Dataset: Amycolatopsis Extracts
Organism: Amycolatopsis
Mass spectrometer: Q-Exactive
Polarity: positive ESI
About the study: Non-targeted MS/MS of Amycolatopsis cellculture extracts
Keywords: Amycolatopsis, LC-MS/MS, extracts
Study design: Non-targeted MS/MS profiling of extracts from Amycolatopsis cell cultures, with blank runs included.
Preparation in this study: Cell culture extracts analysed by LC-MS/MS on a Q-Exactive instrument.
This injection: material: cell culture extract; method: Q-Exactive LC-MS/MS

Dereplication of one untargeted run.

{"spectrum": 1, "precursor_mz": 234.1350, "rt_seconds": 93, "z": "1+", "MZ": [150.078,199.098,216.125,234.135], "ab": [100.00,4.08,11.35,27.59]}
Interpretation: C11H16N5O+; most likely C11H15N5O as [M+H]+. No structure assigned. Confidence 0.98.
Peaks:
- 150.078 C6H8N5+ (C5H8O lost)
- 199.098 C11H11N4+ (H2O + NH3 lost)
- 216.125 C11H14N5+ (H2O lost)
- 234.135 precursor
Candidates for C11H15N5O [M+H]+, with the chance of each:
- 2-methyl-4-[(9-methylpurin-6-yl)amino]but-2-en-1-ol, CC(=CCNc1ncnc2c1ncn2C)CO (0.30)
- 2-methyl-4-[(7-methylpurin-6-yl)amino]but-2-en-1-ol, CC(=CCNc1ncnc2ncn(C)c12)CO (0.04)
- CC(=CCNc1ncn(C)c2ncnc1-2)CO (in silico) (0.04)
- CC(=CCN(C)c1ncnc2nc[nH]c12)CO (in silico) (0.03)
- none of these (0.59)

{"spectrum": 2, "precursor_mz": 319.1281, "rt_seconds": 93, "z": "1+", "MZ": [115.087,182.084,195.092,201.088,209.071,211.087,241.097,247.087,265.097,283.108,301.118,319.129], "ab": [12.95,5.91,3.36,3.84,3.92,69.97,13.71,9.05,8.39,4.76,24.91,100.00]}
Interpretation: C16H19N2O5+; most likely C16H18N2O5 as [M+H]+. No structure assigned. Confidence 0.98.
Peaks:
- 115.087 C5H11N2O+
- 195.092 C13H11N2+ (C3H8O5 lost)
- 209.071 C13H9N2O+ (C3H10O4 lost)
- 211.087 C13H11N2O+ (C3H8O4 lost)
- 241.097 C14H13N2O2+ (C2H6O3 lost)
- 247.087 C16H11N2O+ (H8O4 lost)
- 265.097 C16H13N2O2+ (3 H2O lost)
- 283.108 C16H15N2O3+ (2 H2O lost)
- 301.118 C16H17N2O4+ (H2O lost)
- 319.129 precursor
Candidates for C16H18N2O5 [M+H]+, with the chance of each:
- 1-(1H-perimidin-2-yl)pentane-1,2,3,4,5-pentol, OCC(O)C(O)C(O)C(O)C1=Nc2cccc3cccc(c23)N1 (0.16)
- 1-(9H-pyrido[3,4-b]indol-1-yl)pentane-1,2,3,4,5-pentol, OCC(O)C(O)C(O)C(O)c1nccc2c1[nH]c1ccccc12 (in silico) (0.13)
- 1-(1H-benzo[f]benzimidazol-2-yl)pentane-1,2,3,4,5-pentol, OCC(O)C(O)C(O)C(O)c1nc2cc3ccccc3cc2[nH]1 (0.13)
- OCc1cc2c([nH]c3ccccc32)c(C(O)C(O)C(O)CO)n1 (0.06)
- none of these (0.52)

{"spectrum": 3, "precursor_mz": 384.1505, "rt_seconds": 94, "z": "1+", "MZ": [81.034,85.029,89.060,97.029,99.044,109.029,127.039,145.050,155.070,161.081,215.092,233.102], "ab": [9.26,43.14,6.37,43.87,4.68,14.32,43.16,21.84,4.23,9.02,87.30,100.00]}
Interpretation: Ion formula C14H26NO11+; adduct and structure open. Confidence 0.95.
Peaks:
- 81.034 C5H5O+
- 85.029 C4H5O2+
- 89.060 C4H9O2+
- 97.029 C5H5O2+
- 99.044 C5H7O2+
- 109.029 C6H5O2+
- 127.039 C6H7O3+
- 145.050 C6H9O4+
- 155.070 C8H11O3+
- 161.081 C7H13O4+
- 215.092 C10H15O5+ (C4H11NO6 lost)
- 233.102 C10H17O6+ (C4H9NO5 lost)

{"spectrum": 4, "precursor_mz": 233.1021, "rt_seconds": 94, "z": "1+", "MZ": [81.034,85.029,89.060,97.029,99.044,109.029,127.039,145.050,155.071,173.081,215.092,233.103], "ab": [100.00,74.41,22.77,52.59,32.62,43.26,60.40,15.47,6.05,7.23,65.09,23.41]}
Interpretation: Ion formula C10H17O6+; adduct and structure open. Confidence 1.00. Co-elutes with 3, which gives this ion as a fragment: possibly formed in the source.
Peaks:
- 81.034 C5H5O+ (C5H12O5 lost)
- 85.029 C4H5O2+ (C6H12O4 lost)
- 89.060 C4H9O2+ (C6H8O4 lost)
- 97.029 C5H5O2+ (C5H12O4 lost)
- 99.044 C5H7O2+ (C5H10O4 lost)
- 109.029 C6H5O2+ (C4H12O4 lost)
- 127.039 C6H7O3+ (C4H10O3 lost)
- 145.050 C6H9O4+ (C4H8O2 lost)
- 155.071 C8H11O3+ (C2H6O3 lost)
- 173.081 C8H13O4+ (C2H4O2 lost)
- 215.092 C10H15O5+ (H2O lost)
- 233.103 precursor

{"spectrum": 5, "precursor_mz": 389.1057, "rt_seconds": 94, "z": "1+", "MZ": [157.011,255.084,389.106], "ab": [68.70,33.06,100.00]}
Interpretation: Ion formula C14H22NaO11+; adduct and structure open. Another ion of the same compound would help confirm this. Confidence 0.93.
Peaks:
- 157.011 C4H6NaO5+
- 255.084 C10H16NaO6+ (C4H6O5 lost)
- 389.106 precursor

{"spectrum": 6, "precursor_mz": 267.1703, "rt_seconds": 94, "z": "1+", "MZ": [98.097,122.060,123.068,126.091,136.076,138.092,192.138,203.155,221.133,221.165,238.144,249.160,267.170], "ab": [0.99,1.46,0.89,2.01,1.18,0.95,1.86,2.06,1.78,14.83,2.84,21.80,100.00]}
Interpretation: C14H23N2O3+; most likely C14H22N2O3 as [M+H]+. No structure assigned. Confidence 0.87.
Peaks:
- 98.097 C6H12N+ (C8H11NO3 lost)
- 122.060 C7H8NO+ (C7H15NO2 lost)
- 126.091 C7H12NO+ (C7H11NO2 lost)
- 136.076 C8H10NO+ (C6H13NO2 lost)
- 138.092 C8H12NO+ (C6H11NO2 lost)
- 192.138 C12H18NO+ (C2H5NO2 lost)
- 203.155 C13H19N2+ (CH2O2 + H2O lost)
- 221.165 C13H21N2O+ (CH2O2 lost)
- 238.144 C13H20NO3+ (CH3N lost)
- 249.160 C14H21N2O2+ (H2O lost)
- 267.170 precursor

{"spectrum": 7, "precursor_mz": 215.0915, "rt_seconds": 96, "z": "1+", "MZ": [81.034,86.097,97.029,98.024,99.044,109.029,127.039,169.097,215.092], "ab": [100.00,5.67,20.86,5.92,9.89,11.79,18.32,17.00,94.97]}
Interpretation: Ion formula C10H15O5+; adduct and structure open. Confidence 0.99.
Peaks:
- 81.034 C5H5O+ (C5H10O4 lost)
- 97.029 C5H5O2+ (C5H10O3 lost)
- 99.044 C5H7O2+ (C5H8O3 lost)
- 109.029 C6H5O2+ (C4H10O3 lost)
- 127.039 C6H7O3+ (C4H8O2 lost)
- 215.092 precursor

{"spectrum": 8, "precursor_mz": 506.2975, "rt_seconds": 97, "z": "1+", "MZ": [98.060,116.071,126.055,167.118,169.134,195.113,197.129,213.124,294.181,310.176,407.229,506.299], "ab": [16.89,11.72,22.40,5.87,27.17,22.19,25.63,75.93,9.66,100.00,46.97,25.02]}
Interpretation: C25H40N5O6+; most likely C25H39N5O6 as [M+H]+. No structure assigned. Likely class: Polypeptides. Confidence 0.98.
Peaks:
- 98.060 C5H8NO+
- 116.071 C5H10NO2+
- 126.055 C6H8NO2+
- 167.118 C9H15N2O+
- 169.134 C9H17N2O+
- 195.113 C10H15N2O2+
- 197.129 C10H17N2O2+
- 213.124 C10H17N2O3+
- 294.181 C15H24N3O3+
- 310.176 C15H24N3O4+ (C10H16N2O2 lost)
- 407.229 C20H31N4O5+ (C5H9NO lost)
- 506.299 precursor
Candidates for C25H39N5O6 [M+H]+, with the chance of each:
- CC(C)C(N)C(=O)N1CCCC1C(=O)N1CCCC1C(=O)N1CCCC1C(=O)N1CCCC1C(=O)O (in silico) (0.20)
- none of these (0.80)

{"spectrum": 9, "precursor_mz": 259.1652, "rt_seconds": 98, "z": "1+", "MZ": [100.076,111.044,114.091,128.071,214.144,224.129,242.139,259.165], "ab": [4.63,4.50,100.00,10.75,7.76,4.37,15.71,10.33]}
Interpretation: C12H23N2O4+; most likely C12H22N2O4 as [M+H]+. No structure assigned. Confidence 0.98.
Peaks:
- 100.076 C5H10NO+ (C7H13NO3 lost)
- 111.044 C6H7O2+ (C6H16N2O2 lost)
- 114.091 C6H12NO+ (C6H11NO3 lost)
- 128.071 C6H10NO2+ (C6H13NO2 lost)
- 214.144 C11H20NO3+ (CH3NO lost)
- 224.129 C12H18NO3+ (H2O + NH3 lost)
- 242.139 C12H20NO4+ (NH3 lost)
- 259.165 precursor
Candidates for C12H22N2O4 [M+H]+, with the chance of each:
- NC(=O)CCCCC(=O)NCCCCCC(=O)O (in silico) (0.11)
- none of these (0.89)

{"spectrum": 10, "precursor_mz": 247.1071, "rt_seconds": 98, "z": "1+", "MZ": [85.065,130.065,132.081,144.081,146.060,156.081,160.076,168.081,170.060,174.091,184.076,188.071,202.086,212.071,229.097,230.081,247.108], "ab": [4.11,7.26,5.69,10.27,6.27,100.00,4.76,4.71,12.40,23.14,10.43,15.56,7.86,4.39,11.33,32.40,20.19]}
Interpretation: C13H15N2O3+; most likely C13H14N2O3 as [M+H]+. No structure assigned. Confidence 0.94.
Peaks:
- 85.065 C5H9O+ (C8H6N2O2 lost)
- 130.065 C9H8N+ (C4H7NO3 lost)
- 132.081 C9H10N+ (C4H5NO3 lost)
- 144.081 C10H10N+ (C3H5NO3 lost)
- 146.060 C9H8NO+ (C4H7NO2 lost)
- 156.081 C11H10N+ (C2H5NO3 lost)
- 160.076 C10H10NO+ (C3H5NO2 lost)
- 168.081 C12H10N+ (CH5NO3 lost)
- 170.060 C11H8NO+ (C2H7NO2 lost)
- 174.091 C11H12NO+ (C2H3NO2 lost)
- 184.076 C12H10NO+ (CH5NO2 lost)
- 188.071 C11H10NO2+ (C2H5NO lost)
- 202.086 C12H12NO2+ (CH3NO lost)
- 212.071 C13H10NO2+ (H2O + NH3 lost)
- 229.097 C13H13N2O2+ (H2O lost)
- 230.081 C13H12NO3+ (NH3 lost)
- 247.108 precursor
Candidates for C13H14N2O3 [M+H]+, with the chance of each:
- O=C(O)C1Cc2c([nH]c3ccccc23)C(CO)N1 (0.43)
- 2-amino-5-(1H-indol-3-yl)-4-oxopentanoic acid, NC(CC(=O)Cc1c[nH]c2ccccc12)C(=O)O (0.04)
- none of these (0.53)

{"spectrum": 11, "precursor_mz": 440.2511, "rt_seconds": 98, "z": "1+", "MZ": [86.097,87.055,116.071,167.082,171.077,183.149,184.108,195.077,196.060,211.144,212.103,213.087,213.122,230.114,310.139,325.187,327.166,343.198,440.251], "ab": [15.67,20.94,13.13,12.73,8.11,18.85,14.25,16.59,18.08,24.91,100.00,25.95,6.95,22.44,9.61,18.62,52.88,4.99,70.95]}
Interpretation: C20H34N5O6+; most likely C20H33N5O6 as [M+H]+. No structure assigned. Confidence 0.99.
Peaks:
- 86.097 C5H12N+
- 87.055 C3H7N2O+
- 116.071 C5H10NO2+
- 167.082 C8H11N2O2+
- 171.077 C7H11N2O3+
- 183.149 C10H19N2O+
- 184.108 C8H14N3O2+
- 195.077 C9H11N2O3+
- 196.060 C9H10NO4+
- 211.144 C11H19N2O2+
- 212.103 C9H14N3O3+
- 213.087 C9H13N2O4+
- 230.114 C9H16N3O4+
- 310.139 C14H20N3O5+ (C6H14N2O lost)
- 325.187 C15H25N4O4+ (C5H9NO2 lost)
- 327.166 C14H23N4O5+ (C6H11NO lost)
- 343.198 C15H27N4O5+ (C5H7NO lost)
- 440.251 precursor
Candidates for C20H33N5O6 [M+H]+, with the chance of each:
- CC(C)CC(N)C(=O)N1CCCC1C(=O)NC(CC(N)=O)C(=O)N1CCCC1C(=O)O (in silico) (0.06)
- CCC(C)C(N)C(=O)N1CCCC1C(=O)NC(CC(N)=O)C(=O)N1CCCC1C(=O)O (in silico) (0.04)
- none of these (0.90)

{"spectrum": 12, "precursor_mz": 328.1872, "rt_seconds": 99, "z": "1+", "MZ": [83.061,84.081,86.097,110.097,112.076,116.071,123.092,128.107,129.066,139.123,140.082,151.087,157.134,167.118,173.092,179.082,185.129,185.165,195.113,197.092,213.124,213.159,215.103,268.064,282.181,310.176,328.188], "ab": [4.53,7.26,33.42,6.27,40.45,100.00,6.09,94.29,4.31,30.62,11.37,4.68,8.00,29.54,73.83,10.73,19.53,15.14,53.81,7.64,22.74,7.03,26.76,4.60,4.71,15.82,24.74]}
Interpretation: C15H26N3O5+; most likely C15H25N3O5 as [M+H]+. No structure assigned. Confidence 0.95.
Peaks:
- 83.061 C4H7N2+
- 84.081 C5H10N+
- 86.097 C5H12N+
- 110.097 C7H12N+
- 112.076 C6H10NO+
- 116.071 C5H10NO2+
- 123.092 C7H11N2+
- 128.107 C7H14NO+
- 129.066 C5H9N2O2+ (C10H17NO3 lost)
- 139.123 C8H15N2+ (C7H11NO5 lost)
- 140.082 C6H10N3O+ (C9H16O4 lost)
- 151.087 C8H11N2O+ (C7H15NO4 lost)
- 157.134 C8H17N2O+ (C7H9NO4 lost)
- 167.118 C9H15N2O+ (C6H11NO4 lost)
- 173.092 C7H13N2O3+ (C8H13NO2 lost)
- 179.082 C9H11N2O2+ (C6H15NO3 lost)
- 185.129 C9H17N2O2+ (C6H9NO3 lost)
- 185.165 C10H21N2O+ (C5H5NO4 lost)
- 195.113 C10H15N2O2+ (C5H11NO3 lost)
- 197.092 C9H13N2O3+ (C6H13NO2 lost)
- 213.124 C10H17N2O3+ (C5H9NO2 lost)
- 213.159 C11H21N2O2+ (C4H5NO3 lost)
- 215.103 C9H15N2O4+ (C6H11NO lost)
- 282.181 C14H24N3O3+ (CH2O2 lost)
- 310.176 C15H24N3O4+ (H2O lost)
- 328.188 precursor

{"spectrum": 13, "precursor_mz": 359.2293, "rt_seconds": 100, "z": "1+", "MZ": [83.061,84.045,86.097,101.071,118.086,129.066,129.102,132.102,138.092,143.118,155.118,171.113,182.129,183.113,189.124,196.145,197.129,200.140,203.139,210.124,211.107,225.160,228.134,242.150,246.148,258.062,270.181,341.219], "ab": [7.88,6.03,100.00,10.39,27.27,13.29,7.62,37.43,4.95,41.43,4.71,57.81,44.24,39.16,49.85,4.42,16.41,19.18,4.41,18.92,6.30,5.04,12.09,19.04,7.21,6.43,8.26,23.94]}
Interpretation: C16H31N4O5+; most likely C16H30N4O5 as [M+H]+. No structure assigned. Confidence 0.95.
Peaks:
- 83.061 C4H7N2+
- 84.045 C4H6NO+
- 86.097 C5H12N+
- 101.071 C4H9N2O+
- 118.086 C5H12NO2+
- 129.066 C5H9N2O2+
- 129.102 C6H13N2O+
- 132.102 C6H14NO2+
- 138.092 C8H12NO+
- 143.118 C7H15N2O+
- 155.118 C8H15N2O+
- 171.113 C8H15N2O2+ (C8H16N2O3 lost)
- 182.129 C9H16N3O+ (C7H15NO4 lost)
- 183.113 C9H15N2O2+ (C7H16N2O3 lost)
- 189.124 C8H17N2O3+ (C8H14N2O2 lost)
- 196.145 C10H18N3O+ (C6H13NO4 lost)
- 197.129 C10H17N2O2+ (C6H14N2O3 lost)
- 200.140 C9H18N3O2+ (C7H13NO3 lost)
- 203.139 C9H19N2O3+ (C7H12N2O2 lost)
- 210.124 C10H16N3O2+ (C6H15NO3 lost)
- 211.107 C10H15N2O3+ (C6H16N2O2 lost)
- 225.160 C12H21N2O2+ (C4H10N2O3 lost)
- 228.134 C10H18N3O3+ (C6H13NO2 lost)
- 242.150 C11H20N3O3+ (C5H11NO2 lost)
- 246.148 C15H20NO2+ (CH11N3O3 lost)
- 270.181 C13H24N3O3+ (C3H7NO2 lost)
- 341.219 C16H29N4O4+ (H2O lost)

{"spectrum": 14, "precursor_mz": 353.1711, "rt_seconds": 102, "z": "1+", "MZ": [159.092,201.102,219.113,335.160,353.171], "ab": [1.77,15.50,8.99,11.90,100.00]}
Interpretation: C17H25N2O6+; most likely C17H24N2O6 as [M+H]+. No structure assigned. Confidence 0.91.
Peaks:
- 159.092 C10H11N2+ (C7H14O6 lost)
- 201.102 C12H13N2O+ (C5H12O5 lost)
- 219.113 C12H15N2O2+ (C5H10O4 lost)
- 335.160 C17H23N2O5+ (H2O lost)
- 353.171 precursor

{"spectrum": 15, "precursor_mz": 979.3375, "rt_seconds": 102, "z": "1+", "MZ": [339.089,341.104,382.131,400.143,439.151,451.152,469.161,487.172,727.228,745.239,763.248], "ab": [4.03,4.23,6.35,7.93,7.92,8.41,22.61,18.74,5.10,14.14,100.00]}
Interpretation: Unknown.

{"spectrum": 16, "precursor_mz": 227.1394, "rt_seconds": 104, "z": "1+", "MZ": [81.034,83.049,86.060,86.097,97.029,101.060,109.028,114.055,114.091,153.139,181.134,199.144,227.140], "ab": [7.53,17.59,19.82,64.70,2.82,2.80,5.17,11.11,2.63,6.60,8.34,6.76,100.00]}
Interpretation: Ion formula C11H19N2O3+; adduct and structure open. Likely class: Carboxylic acids and derivatives. Confidence 1.00.
Peaks:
- 81.034 C5H5O+ (C6H14N2O2 lost)
- 83.049 C5H7O+ (C6H12N2O2 lost)
- 86.060 C4H8NO+ (C7H11NO2 lost)
- 86.097 C5H12N+ (C6H7NO3 lost)
- 97.029 C5H5O2+ (C6H14N2O lost)
- 101.060 C5H9O2+ (C6H10N2O lost)
- 109.028 C6H5O2+ (C5H14N2O lost)
- 114.055 C5H8NO2+ (C6H11NO lost)
- 114.091 C6H12NO+ (C5H7NO2 lost)
- 153.139 C9H17N2+ (C2H2O3 lost)
- 181.134 C10H17N2O+ (CH2O2 lost)
- 199.144 C10H19N2O2+ (CO lost)
- 227.140 precursor

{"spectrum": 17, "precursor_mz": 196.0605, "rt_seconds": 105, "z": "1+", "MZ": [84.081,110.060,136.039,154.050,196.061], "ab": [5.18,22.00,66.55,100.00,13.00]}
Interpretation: C9H10NO4+; most likely C9H9NO4 as [M+H]+. No structure assigned. Confidence 0.98.
Peaks:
- 110.060 C6H8NO+ (C3H2O3 lost)
- 136.039 C7H6NO2+ (C2H4O2 lost)
- 154.050 C7H8NO3+ (C2H2O lost)
- 196.061 precursor
Candidates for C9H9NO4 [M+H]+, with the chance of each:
- 3-Acetamido-4-hydroxybenzoic acid, CC(=O)Nc1cc(C(=O)O)ccc1O (0.33)
- 4-acetamido-3-hydroxybenzoic acid, CC(=O)Nc1ccc(C(=O)O)cc1O (0.04)
- none of these (0.63)

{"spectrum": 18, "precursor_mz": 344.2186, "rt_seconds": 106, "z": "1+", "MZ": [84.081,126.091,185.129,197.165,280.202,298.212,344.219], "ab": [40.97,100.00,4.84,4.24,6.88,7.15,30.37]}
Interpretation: Ion formula probably C16H30N3O5+. Confidence 0.68.
Peaks:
- 84.081 C5H10N+
- 126.091 C7H12NO+
- 185.129 C9H17N2O2+ (C7H13NO3 lost)
- 197.165 C11H21N2O+ (C5H9NO4 lost)
- 280.202 C15H26N3O2+ (CH2O2 + H2O lost)
- 298.212 C15H28N3O3+ (CH2O2 lost)
- 344.219 precursor

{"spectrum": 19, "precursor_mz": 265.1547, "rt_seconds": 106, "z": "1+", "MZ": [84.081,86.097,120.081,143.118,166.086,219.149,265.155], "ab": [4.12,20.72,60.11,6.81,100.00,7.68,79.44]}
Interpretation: Ion formula C14H21N2O3+; adduct and structure open. Confidence 1.00.
Peaks:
- 84.081 C5H10N+ (C9H11NO3 lost)
- 86.097 C5H12N+ (C9H9NO3 lost)
- 120.081 C8H10N+ (C6H11NO3 lost)
- 143.118 C7H15N2O+ (C7H6O2 lost)
- 166.086 C9H12NO2+ (C5H9NO lost)
- 219.149 C13H19N2O+ (CH2O2 lost)
- 265.155 precursor

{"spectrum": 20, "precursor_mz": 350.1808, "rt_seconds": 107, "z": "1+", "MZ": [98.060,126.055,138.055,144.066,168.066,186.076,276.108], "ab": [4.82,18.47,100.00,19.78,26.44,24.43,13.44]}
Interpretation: C15H28NO8+; most likely C15H27NO8 as [M+H]+. No structure assigned. Confidence 0.99.
Peaks:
- 98.060 C5H8NO+
- 126.055 C6H8NO2+
- 138.055 C7H8NO2+
- 144.066 C6H10NO3+
- 168.066 C8H10NO3+ (C7H18O5 lost)
- 186.076 C8H12NO4+ (C7H16O4 lost)
- 276.108 C11H18NO7+ (C4H10O lost)

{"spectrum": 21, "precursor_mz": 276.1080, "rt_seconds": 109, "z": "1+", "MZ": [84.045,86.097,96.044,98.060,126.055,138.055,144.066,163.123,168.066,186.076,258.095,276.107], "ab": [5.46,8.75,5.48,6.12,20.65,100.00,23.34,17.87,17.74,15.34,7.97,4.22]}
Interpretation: Ion formula C11H18NO7+; adduct and structure open. Confidence 1.00.
Peaks:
- 84.045 C4H6NO+ (C7H12O6 lost)
- 86.097 C5H12N+ (C6H6O7 lost)
- 96.044 C5H6NO+ (C6H12O6 lost)
- 98.060 C5H8NO+ (C6H10O6 lost)
- 126.055 C6H8NO2+ (C5H10O5 lost)
- 138.055 C7H8NO2+ (C4H10O5 lost)
- 144.066 C6H10NO3+ (C5H8O4 lost)
- 168.066 C8H10NO3+ (C3H8O4 lost)
- 186.076 C8H12NO4+ (C3H6O3 lost)
- 276.107 precursor

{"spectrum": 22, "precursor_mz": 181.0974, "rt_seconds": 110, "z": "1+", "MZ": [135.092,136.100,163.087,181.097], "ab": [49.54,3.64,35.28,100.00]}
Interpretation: Ion formula C9H13N2O2+; adduct and structure open. Confidence 1.00.
Peaks:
- 135.092 C8H11N2+ (CH2O2 lost)
- 163.087 C9H11N2O+ (H2O lost)
- 181.097 precursor
